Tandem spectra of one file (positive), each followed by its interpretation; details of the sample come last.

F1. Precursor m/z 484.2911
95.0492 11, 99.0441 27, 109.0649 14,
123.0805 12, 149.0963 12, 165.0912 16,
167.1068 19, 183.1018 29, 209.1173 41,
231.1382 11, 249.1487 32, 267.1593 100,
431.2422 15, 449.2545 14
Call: C25H42NO8+; most likely C25H38O8 as [M+NH4]+. No structure assigned. Confidence 0.97. It comes off at 493 s.
Assigned peaks: 449.2545: C25H37O7+ (loss of H2O + NH3); 431.2422: C25H35O6+ (loss of 2 H2O + NH3); 267.1593: C15H23O4+; 249.1487: C15H21O3+; 231.1382: C15H19O2+; 209.1173: C12H17O3+; 183.1018: C10H15O3+; 167.1068: C10H15O2+; 165.0912: C10H13O2+; 109.0649: C7H9O+; 99.0441: C5H7O2+; 95.0492: C6H7O+

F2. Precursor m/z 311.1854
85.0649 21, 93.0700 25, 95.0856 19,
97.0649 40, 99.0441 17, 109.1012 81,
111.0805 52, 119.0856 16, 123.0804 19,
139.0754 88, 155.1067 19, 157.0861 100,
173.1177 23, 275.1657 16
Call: The ion is C17H27O5+. Confidence 0.99. It comes off at 485 s.
Assigned peaks: 173.1177: C9H17O3+ (loss of C8H10O2); 157.0861: C8H13O3+ (loss of C9H14O2); 155.1067: C9H15O2+ (loss of C8H12O3); 139.0754: C8H11O2+ (loss of C9H16O3); 119.0856: C9H11+ (loss of C8H16O5); 111.0805: C7H11O+; 109.1012: C8H13+; 99.0441: C5H7O2+; 97.0649: C6H9O+; 95.0856: C7H11+; 93.0700: C7H9+; 85.0649: C5H9O+

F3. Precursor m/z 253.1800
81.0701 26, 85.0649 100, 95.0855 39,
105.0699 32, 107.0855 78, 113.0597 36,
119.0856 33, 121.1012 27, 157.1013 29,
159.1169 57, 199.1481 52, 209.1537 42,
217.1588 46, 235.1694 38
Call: The ion is C15H25O3+. Confidence 1.00. It comes off at 491 s.
Assigned peaks: 235.1694: C15H23O2+ (loss of H2O); 217.1588: C15H21O+ (loss of 2 H2O); 209.1537: C13H21O2+ (loss of C2H4O); 199.1481: C15H19+ (loss of 3 H2O); 159.1169: C12H15+ (loss of C3H10O3); 157.1013: C12H13+ (loss of C3H12O3); 119.0856: C9H11+ (loss of C6H14O3); 113.0597: C6H9O2+ (loss of C9H16O); 107.0855: C8H11+ (loss of C7H14O3); 105.0699: C8H9+ (loss of C7H16O3); 95.0855: C7H11+ (loss of C8H14O3); 85.0649: C5H9O+ (loss of C10H16O2); 81.0701: C6H9+ (loss of C9H16O3)

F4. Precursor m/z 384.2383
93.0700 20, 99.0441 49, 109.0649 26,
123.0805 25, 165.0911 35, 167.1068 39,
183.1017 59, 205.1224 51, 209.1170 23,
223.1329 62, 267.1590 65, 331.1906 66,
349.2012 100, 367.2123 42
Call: C20H34NO6+; most likely C20H30O6 as [M+NH4]+. No structure assigned. Confidence 0.98. It comes off at 488 s.
Assigned peaks: 367.2123: C20H31O6+ (loss of NH3); 349.2012: C20H29O5+ (loss of H2O + NH3); 331.1906: C20H27O4+ (loss of 2 H2O + NH3); 267.1590: C15H23O4+ (loss of C5H11NO2); 223.1329: C13H19O3+ (loss of C7H15NO3); 209.1170: C12H17O3+ (loss of C8H17NO3); 205.1224: C13H17O2+ (loss of C7H17NO4); 183.1017: C10H15O3+; 167.1068: C10H15O2+; 165.0911: C10H13O2+; 109.0649: C7H9O+; 99.0441: C5H7O2+; 93.0700: C7H9+

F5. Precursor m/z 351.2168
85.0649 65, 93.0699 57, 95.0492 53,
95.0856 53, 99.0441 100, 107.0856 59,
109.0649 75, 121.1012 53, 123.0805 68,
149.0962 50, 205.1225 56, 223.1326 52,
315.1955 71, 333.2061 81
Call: The ion is C20H31O5+. Another ion of the same compound would help confirm this. Confidence 0.98. It comes off at 484 s.
Assigned peaks: 333.2061: C20H29O4+ (loss of H2O); 315.1955: C20H27O3+ (loss of 2 H2O); 223.1326: C13H19O3+ (loss of C7H12O2); 205.1225: C13H17O2+ (loss of C7H14O3); 109.0649: C7H9O+; 107.0856: C8H11+; 99.0441: C5H7O2+; 95.0856: C7H11+; 95.0492: C6H7O+; 93.0699: C7H9+; 85.0649: C5H9O+

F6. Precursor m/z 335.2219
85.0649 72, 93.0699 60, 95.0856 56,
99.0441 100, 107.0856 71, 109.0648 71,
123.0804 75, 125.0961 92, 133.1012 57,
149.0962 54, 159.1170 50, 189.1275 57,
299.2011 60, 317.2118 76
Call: The ion is C20H31O4+. Confidence 1.00. It comes off at 489 s.
Assigned peaks: 317.2118: C20H29O3+ (loss of H2O); 299.2011: C20H27O2+ (loss of 2 H2O); 189.1275: C13H17O+ (loss of C7H14O3); 159.1170: C12H15+ (loss of C8H16O4); 125.0961: C8H13O+; 109.0648: C7H9O+; 107.0856: C8H11+; 99.0441: C5H7O2+; 95.0856: C7H11+; 93.0699: C7H9+; 85.0649: C5H9O+

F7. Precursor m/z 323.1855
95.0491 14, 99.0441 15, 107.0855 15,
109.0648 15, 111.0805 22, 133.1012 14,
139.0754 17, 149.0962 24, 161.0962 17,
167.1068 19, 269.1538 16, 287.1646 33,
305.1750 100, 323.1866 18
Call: The ion is C18H27O5+. Confidence 0.99. It comes off at 484 s.
Assigned peaks: 323.1866: C18H27O5+ precursor; 305.1750: C18H25O4+ (loss of H2O); 287.1646: C18H23O3+ (loss of 2 H2O); 269.1538: C18H21O2+ (loss of 3 H2O); 167.1068: C10H15O2+ (loss of C8H12O3); 161.0962: C11H13O+ (loss of C7H14O4); 139.0754: C8H11O2+ (loss of C10H16O3); 111.0805: C7H11O+; 109.0648: C7H9O+; 107.0855: C8H11+; 99.0441: C5H7O2+; 95.0491: C6H7O+

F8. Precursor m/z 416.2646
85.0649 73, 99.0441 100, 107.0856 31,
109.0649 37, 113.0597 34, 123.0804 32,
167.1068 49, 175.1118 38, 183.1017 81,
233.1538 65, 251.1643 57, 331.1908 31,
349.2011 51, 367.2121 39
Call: C21H38NO7+; most likely C21H34O7 as [M+NH4]+. No structure assigned. Confidence 0.96. It comes off at 490 s.
Assigned peaks: 367.2121: C20H31O6+ (loss of CH7NO); 349.2011: C20H29O5+ (loss of CH9NO2); 331.1908: C20H27O4+ (loss of CH11NO3); 251.1643: C15H23O3+ (loss of C6H15NO4); 183.1017: C10H15O3+; 175.1118: C12H15O+; 167.1068: C10H15O2+; 113.0597: C6H9O2+; 109.0649: C7H9O+; 107.0856: C8H11+; 99.0441: C5H7O2+; 85.0649: C5H9O+

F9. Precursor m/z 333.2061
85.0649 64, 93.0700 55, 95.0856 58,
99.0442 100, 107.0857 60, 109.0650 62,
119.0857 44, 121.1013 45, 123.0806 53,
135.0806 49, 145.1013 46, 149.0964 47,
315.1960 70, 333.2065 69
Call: The ion is C20H29O4+. Confidence 1.00. It comes off at 492 s.
Assigned peaks: 333.2065: C20H29O4+ precursor; 315.1960: C20H27O3+ (loss of H2O); 119.0857: C9H11+; 109.0650: C7H9O+; 107.0857: C8H11+; 99.0442: C5H7O2+; 95.0856: C7H11+; 93.0700: C7H9+; 85.0649: C5H9O+

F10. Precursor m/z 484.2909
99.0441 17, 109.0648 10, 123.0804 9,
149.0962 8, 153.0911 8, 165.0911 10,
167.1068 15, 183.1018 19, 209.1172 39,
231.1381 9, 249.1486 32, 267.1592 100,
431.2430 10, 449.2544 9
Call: C25H42NO8+; most likely C25H38O8 as [M+NH4]+. No structure assigned. Confidence 0.96. It comes off at 487 s.
Assigned peaks: 449.2544: C25H37O7+ (loss of H2O + NH3); 431.2430: C25H35O6+ (loss of 2 H2O + NH3); 267.1592: C15H23O4+; 249.1486: C15H21O3+; 231.1381: C15H19O2+; 209.1172: C12H17O3+; 183.1018: C10H15O3+; 167.1068: C10H15O2+; 165.0911: C10H13O2+; 153.0911: C9H13O2+; 109.0648: C7H9O+; 99.0441: C5H7O2+

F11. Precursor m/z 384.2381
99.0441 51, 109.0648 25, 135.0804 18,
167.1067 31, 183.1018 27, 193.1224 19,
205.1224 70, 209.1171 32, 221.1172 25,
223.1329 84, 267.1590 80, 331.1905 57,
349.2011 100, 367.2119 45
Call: C20H34NO6+; most likely C20H30O6 as [M+NH4]+. No structure assigned. Confidence 0.98. It comes off at 482 s.
Assigned peaks: 367.2119: C20H31O6+ (loss of NH3); 349.2011: C20H29O5+ (loss of H2O + NH3); 331.1905: C20H27O4+ (loss of 2 H2O + NH3); 267.1590: C15H23O4+ (loss of C5H11NO2); 223.1329: C13H19O3+ (loss of C7H15NO3); 221.1172: C13H17O3+ (loss of C7H17NO3); 209.1171: C12H17O3+ (loss of C8H17NO3); 205.1224: C13H17O2+ (loss of C7H17NO4); 193.1224: C12H17O2+ (loss of C8H17NO4); 183.1018: C10H15O3+; 167.1067: C10H15O2+; 109.0648: C7H9O+; 99.0441: C5H7O2+

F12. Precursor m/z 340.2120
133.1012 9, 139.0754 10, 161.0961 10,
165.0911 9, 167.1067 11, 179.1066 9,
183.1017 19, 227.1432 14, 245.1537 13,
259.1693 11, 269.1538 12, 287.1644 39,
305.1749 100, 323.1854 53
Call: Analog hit: Isolactarorufin | CC1(C)CC2C(C1)C(C)(O)C13CC1(COC3=O)C2O | [M+NH4]+ | delta +56.0262 | +C3H4O. 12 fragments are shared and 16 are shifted. That gives C18H26O5 ([M+NH4]+). The link is tentative. It comes off at 488 s.
Assigned peaks: 323.1854: C18H27O5+ (loss of NH3); 305.1749: C18H25O4+ (loss of H2O + NH3); 287.1644: C18H23O3+ (loss of 2 H2O + NH3); 269.1538: C18H21O2+ (loss of H9NO3); 259.1693: C17H23O2+ (loss of CH7NO3); 245.1537: C16H21O2+ (loss of C2H9NO3); 227.1432: C16H19O+ (loss of C2H11NO4); 165.0911: C10H13O2+ (loss of C8H17NO3); 161.0961: C11H13O+ (loss of C7H17NO4)

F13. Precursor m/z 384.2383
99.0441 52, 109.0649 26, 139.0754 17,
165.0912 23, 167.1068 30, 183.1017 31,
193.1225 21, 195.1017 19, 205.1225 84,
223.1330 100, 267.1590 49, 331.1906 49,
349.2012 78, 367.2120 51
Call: C20H34NO6+; most likely C20H30O6 as [M+NH4]+. No structure assigned. Confidence 0.98. It comes off at 494 s.
Assigned peaks: 367.2120: C20H31O6+ (loss of NH3); 349.2012: C20H29O5+ (loss of H2O + NH3); 331.1906: C20H27O4+ (loss of 2 H2O + NH3); 267.1590: C15H23O4+ (loss of C5H11NO2); 223.1330: C13H19O3+ (loss of C7H15NO3); 205.1225: C13H17O2+ (loss of C7H17NO4); 195.1017: C11H15O3+ (loss of C9H19NO3); 193.1225: C12H17O2+ (loss of C8H17NO4); 183.1017: C10H15O3+; 167.1068: C10H15O2+; 165.0912: C10H13O2+; 139.0754: C8H11O2+; 109.0649: C7H9O+; 99.0441: C5H7O2+

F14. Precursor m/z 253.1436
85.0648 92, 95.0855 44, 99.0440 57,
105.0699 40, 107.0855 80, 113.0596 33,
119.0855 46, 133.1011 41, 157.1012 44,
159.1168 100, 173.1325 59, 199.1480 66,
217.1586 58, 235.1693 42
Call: C14H21O4+; most likely C14H20O4 as [M+H]+. No structure assigned. Confidence 0.82. It comes off at 486 s.
Assigned peaks: 173.1325: C13H17+ (loss of CH4O4); 159.1168: C12H15+ (loss of C2H6O4); 157.1012: C12H13+ (loss of C2H8O4); 119.0855: C9H11+ (loss of C5H10O4); 113.0596: C6H9O2+ (loss of C8H12O2); 107.0855: C8H11+ (loss of C6H10O4); 105.0699: C8H9+ (loss of C6H12O4); 99.0440: C5H7O2+ (loss of C9H14O2); 95.0855: C7H11+ (loss of C7H10O4); 85.0648: C5H9O+ (loss of C9H12O3)

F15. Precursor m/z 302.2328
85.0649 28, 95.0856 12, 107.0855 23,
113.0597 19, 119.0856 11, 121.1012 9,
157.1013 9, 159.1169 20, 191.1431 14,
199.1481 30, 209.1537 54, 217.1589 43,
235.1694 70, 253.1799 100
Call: C16H32NO4+; most likely C16H28O4 as [M+NH4]+. No structure assigned. Confidence 0.96. It comes off at 492 s.
Assigned peaks: 253.1799: C15H25O3+ (loss of CH7NO); 235.1694: C15H23O2+ (loss of CH9NO2); 217.1589: C15H21O+ (loss of CH11NO3); 209.1537: C13H21O2+ (loss of C3H11NO2); 199.1481: C15H19+ (loss of CH13NO4); 191.1431: C13H19O+ (loss of C3H13NO3); 159.1169: C12H15+ (loss of C4H17NO4); 157.1013: C12H13+ (loss of C4H19NO4); 119.0856: C9H11+ (loss of C7H21NO4); 113.0597: C6H9O2+ (loss of C10H23NO2); 107.0855: C8H11+ (loss of C8H21NO4); 95.0856: C7H11+; 85.0649: C5H9O+

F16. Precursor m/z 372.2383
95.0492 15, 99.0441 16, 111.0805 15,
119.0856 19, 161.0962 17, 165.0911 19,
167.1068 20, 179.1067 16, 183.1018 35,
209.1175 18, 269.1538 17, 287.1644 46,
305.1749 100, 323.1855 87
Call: C19H34NO6+; most likely C19H30O6 as [M+NH4]+. No structure assigned. Confidence 1.00. It comes off at 489 s.
Assigned peaks: 323.1855: C18H27O5+ (loss of CH7NO); 305.1749: C18H25O4+ (loss of CH9NO2); 287.1644: C18H23O3+ (loss of CH11NO3); 269.1538: C18H21O2+ (loss of CH13NO4); 209.1175: C12H17O3+ (loss of C7H17NO3); 183.1018: C10H15O3+ (loss of C9H19NO3); 179.1067: C11H15O2+ (loss of C8H19NO4); 167.1068: C10H15O2+; 165.0911: C10H13O2+; 161.0962: C11H13O+; 119.0856: C9H11+; 111.0805: C7H11O+; 99.0441: C5H7O2+; 95.0492: C6H7O+

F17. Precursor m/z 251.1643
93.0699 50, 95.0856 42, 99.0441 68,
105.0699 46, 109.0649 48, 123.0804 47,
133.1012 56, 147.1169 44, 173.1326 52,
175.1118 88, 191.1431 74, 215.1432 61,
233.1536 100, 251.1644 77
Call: The ion is C15H23O3+. Confidence 1.00. It comes off at 488 s.
Assigned peaks: 251.1644: C15H23O3+ precursor; 233.1536: C15H21O2+ (loss of H2O); 215.1432: C15H19O+ (loss of 2 H2O); 191.1431: C13H19O+ (loss of C2H4O2); 175.1118: C12H15O+ (loss of C3H8O2); 173.1326: C13H17+ (loss of C2H6O3); 147.1169: C11H15+ (loss of C4H8O3); 109.0649: C7H9O+ (loss of C8H14O2); 105.0699: C8H9+ (loss of C7H14O3); 99.0441: C5H7O2+ (loss of C10H16O); 95.0856: C7H11+ (loss of C8H12O3); 93.0699: C7H9+ (loss of C8H14O3)

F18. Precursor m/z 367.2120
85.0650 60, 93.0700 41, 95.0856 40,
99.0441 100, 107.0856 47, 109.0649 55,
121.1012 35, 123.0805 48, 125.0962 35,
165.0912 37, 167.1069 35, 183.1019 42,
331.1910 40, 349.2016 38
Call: The ion is C20H31O6+. Confidence 0.97. It comes off at 491 s.
Assigned peaks: 349.2016: C20H29O5+ (loss of H2O); 331.1910: C20H27O4+ (loss of 2 H2O); 183.1019: C10H15O3+ (loss of C10H16O3); 167.1069: C10H15O2+; 165.0912: C10H13O2+; 125.0962: C8H13O+; 109.0649: C7H9O+; 107.0856: C8H11+; 99.0441: C5H7O2+; 95.0856: C7H11+; 93.0700: C7H9+; 85.0650: C5H9O+

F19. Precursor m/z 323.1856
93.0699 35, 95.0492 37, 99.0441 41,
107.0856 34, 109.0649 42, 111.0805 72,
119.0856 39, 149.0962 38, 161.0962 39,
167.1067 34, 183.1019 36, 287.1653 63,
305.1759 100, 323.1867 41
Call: The ion is C18H27O5+. Confidence 0.98. It comes off at 490 s.
Assigned peaks: 323.1867: C18H27O5+ precursor; 305.1759: C18H25O4+ (loss of H2O); 287.1653: C18H23O3+ (loss of 2 H2O); 183.1019: C10H15O3+ (loss of C8H12O2); 167.1067: C10H15O2+ (loss of C8H12O3); 161.0962: C11H13O+ (loss of C7H14O4); 119.0856: C9H11+; 111.0805: C7H11O+; 109.0649: C7H9O+; 107.0856: C8H11+; 99.0441: C5H7O2+; 95.0492: C6H7O+; 93.0699: C7H9+

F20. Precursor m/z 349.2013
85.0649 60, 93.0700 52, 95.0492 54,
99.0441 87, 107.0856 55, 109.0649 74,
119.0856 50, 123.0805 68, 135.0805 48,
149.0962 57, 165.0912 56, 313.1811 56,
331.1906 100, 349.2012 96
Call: The ion is C20H29O5+. Confidence 0.99. It comes off at 488 s.
Assigned peaks: 349.2012: C20H29O5+ precursor; 331.1906: C20H27O4+ (loss of H2O); 313.1811: C20H25O3+ (loss of 2 H2O); 165.0912: C10H13O2+ (loss of C10H16O3); 119.0856: C9H11+; 109.0649: C7H9O+; 107.0856: C8H11+; 99.0441: C5H7O2+; 95.0492: C6H7O+; 93.0700: C7H9+; 85.0649: C5H9O+

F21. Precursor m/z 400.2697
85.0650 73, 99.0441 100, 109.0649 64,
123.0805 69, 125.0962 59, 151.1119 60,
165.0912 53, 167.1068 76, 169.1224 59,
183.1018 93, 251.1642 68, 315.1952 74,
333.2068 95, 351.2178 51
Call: The ion is C21H38NO6+. Confidence 0.98. It comes off at 492 s.
Assigned peaks: 351.2178: C20H31O5+ (loss of CH7NO); 333.2068: C20H29O4+ (loss of CH9NO2); 315.1952: C20H27O3+ (loss of CH11NO3); 251.1642: C15H23O3+ (loss of C6H15NO3); 183.1018: C10H15O3+; 169.1224: C10H17O2+; 167.1068: C10H15O2+; 165.0912: C10H13O2+; 151.1119: C10H15O+; 125.0962: C8H13O+; 109.0649: C7H9O+; 99.0441: C5H7O2+; 85.0650: C5H9O+

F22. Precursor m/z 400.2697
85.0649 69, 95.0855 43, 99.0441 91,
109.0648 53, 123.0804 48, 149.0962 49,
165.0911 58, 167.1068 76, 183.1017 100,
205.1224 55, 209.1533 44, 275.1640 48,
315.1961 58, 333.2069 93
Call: C21H38NO6+; most likely C21H34O6 as [M+NH4]+. No structure assigned. Confidence 0.97. It comes off at 481 s.
Assigned peaks: 333.2069: C20H29O4+ (loss of CH9NO2); 315.1961: C20H27O3+ (loss of CH11NO3); 209.1533: C13H21O2+ (loss of C8H17NO4); 205.1224: C13H17O2+ (loss of C8H21NO4); 183.1017: C10H15O3+; 167.1068: C10H15O2+; 165.0911: C10H13O2+; 109.0648: C7H9O+; 99.0441: C5H7O2+; 95.0855: C7H11+; 85.0649: C5H9O+

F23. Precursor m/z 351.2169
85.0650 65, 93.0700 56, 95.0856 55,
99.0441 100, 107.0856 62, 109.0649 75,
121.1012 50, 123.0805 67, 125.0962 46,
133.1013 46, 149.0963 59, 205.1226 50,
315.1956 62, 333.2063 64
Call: The ion is C20H31O5+. Confidence 0.95. It comes off at 491 s.
Assigned peaks: 333.2063: C20H29O4+ (loss of H2O); 315.1956: C20H27O3+ (loss of 2 H2O); 205.1226: C13H17O2+ (loss of C7H14O3); 125.0962: C8H13O+; 109.0649: C7H9O+; 107.0856: C8H11+; 99.0441: C5H7O2+; 95.0856: C7H11+; 93.0700: C7H9+; 85.0650: C5H9O+

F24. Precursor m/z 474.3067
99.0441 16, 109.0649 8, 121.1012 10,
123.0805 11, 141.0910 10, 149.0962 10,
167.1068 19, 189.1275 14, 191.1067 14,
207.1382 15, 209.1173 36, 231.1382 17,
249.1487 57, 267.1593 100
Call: C24H44NO8+; most likely C24H40O8 as [M+NH4]+. No structure assigned. Confidence 0.90. It comes off at 485 s.
Assigned peaks: 267.1593: C15H23O4+; 249.1487: C15H21O3+; 231.1382: C15H19O2+; 209.1173: C12H17O3+; 207.1382: C13H19O2+; 191.1067: C12H15O2+; 189.1275: C13H17O+; 167.1068: C10H15O2+; 141.0910: C8H13O2+; 109.0649: C7H9O+; 99.0441: C5H7O2+

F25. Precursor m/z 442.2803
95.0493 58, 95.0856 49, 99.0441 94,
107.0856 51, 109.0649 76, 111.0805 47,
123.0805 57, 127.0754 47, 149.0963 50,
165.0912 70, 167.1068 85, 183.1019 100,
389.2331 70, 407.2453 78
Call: C23H40NO7+; most likely C23H36O7 as [M+NH4]+. No structure assigned. Confidence 0.95. It comes off at 493 s.
Assigned peaks: 389.2331: C23H33O5+ (loss of 2 H2O + NH3); 183.1019: C10H15O3+; 167.1068: C10H15O2+; 165.0912: C10H13O2+; 127.0754: C7H11O2+; 111.0805: C7H11O+; 109.0649: C7H9O+; 107.0856: C8H11+; 99.0441: C5H7O2+; 95.0856: C7H11+; 95.0493: C6H7O+

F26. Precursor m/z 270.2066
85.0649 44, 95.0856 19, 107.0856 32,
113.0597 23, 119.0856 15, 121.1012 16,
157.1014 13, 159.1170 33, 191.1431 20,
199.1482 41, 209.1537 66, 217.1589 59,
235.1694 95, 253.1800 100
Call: C15H28NO3+; most likely C15H24O3 as [M+NH4]+. No structure assigned. Confidence 0.99. It comes off at 493 s.
Assigned peaks: 253.1800: C15H25O3+ (loss of NH3); 235.1694: C15H23O2+ (loss of H2O + NH3); 217.1589: C15H21O+ (loss of 2 H2O + NH3); 209.1537: C13H21O2+ (loss of C2H7NO); 199.1482: C15H19+ (loss of H9NO3); 191.1431: C13H19O+ (loss of C2H9NO2); 159.1170: C12H15+ (loss of C3H13NO3); 157.1014: C12H13+ (loss of C3H15NO3); 119.0856: C9H11+ (loss of C6H17NO3); 113.0597: C6H9O2+ (loss of C9H19NO); 107.0856: C8H11+ (loss of C7H17NO3); 95.0856: C7H11+ (loss of C8H17NO3); 85.0649: C5H9O+ (loss of C10H19NO2)

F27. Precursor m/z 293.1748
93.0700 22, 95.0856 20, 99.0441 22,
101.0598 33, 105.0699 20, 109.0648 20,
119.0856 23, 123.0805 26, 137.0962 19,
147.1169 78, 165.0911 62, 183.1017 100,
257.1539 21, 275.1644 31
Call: The ion is C17H25O4+. Confidence 1.00. It comes off at 488 s.
Assigned peaks: 275.1644: C17H23O3+ (loss of H2O); 257.1539: C17H21O2+ (loss of 2 H2O); 183.1017: C10H15O3+ (loss of C7H10O); 165.0911: C10H13O2+ (loss of C7H12O2); 147.1169: C11H15+ (loss of C6H10O4); 137.0962: C9H13O+ (loss of C8H12O3); 119.0856: C9H11+ (loss of C8H14O4); 109.0648: C7H9O+ (loss of C10H16O3); 105.0699: C8H9+ (loss of C9H16O4); 101.0598: C5H9O2+ (loss of C12H16O2); 99.0441: C5H7O2+ (loss of C12H18O2); 95.0856: C7H11+ (loss of C10H14O4); 93.0700: C7H9+

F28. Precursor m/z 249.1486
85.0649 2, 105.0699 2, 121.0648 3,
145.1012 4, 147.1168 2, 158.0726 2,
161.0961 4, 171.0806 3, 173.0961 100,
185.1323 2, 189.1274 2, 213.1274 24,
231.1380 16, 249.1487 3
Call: The ion is C15H21O3+. Confidence 1.00. It comes off at 481 s.
Assigned peaks: 249.1487: C15H21O3+ precursor; 231.1380: C15H19O2+ (loss of H2O); 213.1274: C15H17O+ (loss of 2 H2O); 173.0961: C12H13O+ (loss of C3H8O2)

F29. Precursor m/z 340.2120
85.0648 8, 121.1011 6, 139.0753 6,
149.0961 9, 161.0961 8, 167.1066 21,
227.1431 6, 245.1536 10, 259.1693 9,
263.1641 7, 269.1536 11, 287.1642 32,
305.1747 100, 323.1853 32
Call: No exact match. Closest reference: Isolactarorufin, CC1(C)CC2C(C1)C(C)(O)C13CC1(COC3=O)C2O ([M+NH4]+ 284.1856), shifted by +56.0262 (+C3H4O). 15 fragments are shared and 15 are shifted. Ion C18H30NO5+, neutral C18H26O5. The formula is firmer than the structure. It comes off at 482 s.
Assigned peaks: 323.1853: C18H27O5+ (loss of NH3); 305.1747: C18H25O4+ (loss of H2O + NH3); 287.1642: C18H23O3+ (loss of 2 H2O + NH3); 269.1536: C18H21O2+ (loss of H9NO3); 259.1693: C17H23O2+ (loss of CH7NO3); 245.1536: C16H21O2+ (loss of C2H9NO3); 227.1431: C16H19O+ (loss of C2H11NO4); 161.0961: C11H13O+ (loss of C7H17NO4)

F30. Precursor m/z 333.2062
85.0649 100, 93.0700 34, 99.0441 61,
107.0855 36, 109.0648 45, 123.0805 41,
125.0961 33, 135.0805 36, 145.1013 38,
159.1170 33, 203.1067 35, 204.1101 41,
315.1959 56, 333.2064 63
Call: The ion is C20H29O4+. Confidence 1.00. It comes off at 485 s.
Assigned peaks: 333.2064: C20H29O4+ precursor; 315.1959: C20H27O3+ (loss of H2O); 203.1067: C13H15O2+ (loss of C7H14O2); 159.1170: C12H15+ (loss of C8H14O4); 125.0961: C8H13O+; 109.0648: C7H9O+; 107.0855: C8H11+; 99.0441: C5H7O2+; 93.0700: C7H9+; 85.0649: C5H9O+

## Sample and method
Source given for the study: environmental samples
Mass spectrometer: Q Exactive
Study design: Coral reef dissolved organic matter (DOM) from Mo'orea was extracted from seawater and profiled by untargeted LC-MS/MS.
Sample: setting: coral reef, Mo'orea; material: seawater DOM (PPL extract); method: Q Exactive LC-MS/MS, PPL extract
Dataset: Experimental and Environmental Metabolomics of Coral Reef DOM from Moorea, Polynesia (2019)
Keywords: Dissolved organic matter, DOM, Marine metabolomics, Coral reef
